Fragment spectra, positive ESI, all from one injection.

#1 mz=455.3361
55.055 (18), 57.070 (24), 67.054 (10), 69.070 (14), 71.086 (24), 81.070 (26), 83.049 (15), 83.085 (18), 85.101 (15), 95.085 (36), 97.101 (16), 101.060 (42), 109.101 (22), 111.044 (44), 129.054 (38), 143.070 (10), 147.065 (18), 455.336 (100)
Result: Assigned ions: 129.054 C6H9O3+, 111.044 C6H7O2+, 101.060 C5H9O2+. Formula C26H46O6 ([M+H]+), rings plus double bonds: 4. No structure assigned. Observed at 501 s.

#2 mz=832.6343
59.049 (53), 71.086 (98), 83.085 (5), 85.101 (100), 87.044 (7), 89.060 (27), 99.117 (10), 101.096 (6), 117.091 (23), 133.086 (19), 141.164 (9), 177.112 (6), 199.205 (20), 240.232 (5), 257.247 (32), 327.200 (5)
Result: Assigned ions: 257.247 C16H33O2+, 85.101 C6H13+, 71.086 C5H11+, 59.049 C3H7O+. Ion C42H90NO14+, likely [M+NH4]+ of C42H86O14; structure open. Observed at 501 s.
Structure candidates for C42H86O14 [M+NH4]+, most likely first: CCCCCCCCCCCCOCC(C)OCC(C)OCC(C)OCC(C)OCCOCCOCCOCCOCCOCCOCCOCCOCCO (in silico) 0.16 | CCCCCCCCCCCCCCCCOCCOCCOCCOCCOCCOCCOCCOCCOCCOCCOCCOCCOCCO 0.06 | not listed 0.78

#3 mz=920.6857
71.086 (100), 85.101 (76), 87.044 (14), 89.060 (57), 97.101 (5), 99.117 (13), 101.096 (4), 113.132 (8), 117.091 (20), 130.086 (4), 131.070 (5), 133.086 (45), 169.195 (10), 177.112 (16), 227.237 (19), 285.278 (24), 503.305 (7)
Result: Ion C46H98NO16+, likely [M+NH4]+ of C46H94O16; structure open. Observed at 505 s.
Structure candidates for C46H94O16 [M+NH4]+, most likely first: CCCCCCCCCCCCOCC(C)OCC(C)OCC(C)OCC(C)OCCOCCOCCOCCOCCOCCOCCOCCOCCOCCOCCO (in silico) 0.16 | not listed 0.84

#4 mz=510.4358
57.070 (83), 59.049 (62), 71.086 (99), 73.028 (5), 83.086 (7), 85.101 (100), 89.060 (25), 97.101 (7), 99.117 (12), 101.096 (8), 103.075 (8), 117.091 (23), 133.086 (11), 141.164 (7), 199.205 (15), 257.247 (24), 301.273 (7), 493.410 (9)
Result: Ion C27H60NO7+, likely [M+NH4]+ of C27H56O7; structure open. Observed at 496 s.

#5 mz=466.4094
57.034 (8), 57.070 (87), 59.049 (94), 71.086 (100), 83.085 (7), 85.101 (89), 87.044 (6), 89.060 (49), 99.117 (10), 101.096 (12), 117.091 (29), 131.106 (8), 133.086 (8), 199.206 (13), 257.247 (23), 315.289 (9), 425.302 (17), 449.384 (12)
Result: Ion C25H56NO6+, likely [M+NH4]+ of C25H52O6; structure open. Likely class: Organooxygen compounds. Observed at 499 s.
Structure candidates for C25H52O6 [M+NH4]+, most likely first: CCCCCCCCCCOC(C)COC(C)COC(C)COC(C)COC(C)CO 0.17 | CCCCCCCCCCOCC(C)OCC(C)OCC(C)OCC(C)OCC(C)O (in silico) 0.16 | not listed 0.67

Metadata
Source given for the study: built environment
Acquired on: Q Exactive
Sample: surface location: keypad; extract: 50% ethanol; material: metal surface swab; method: C18 positive ESI Q Exactive Plus; setting: office building
Project: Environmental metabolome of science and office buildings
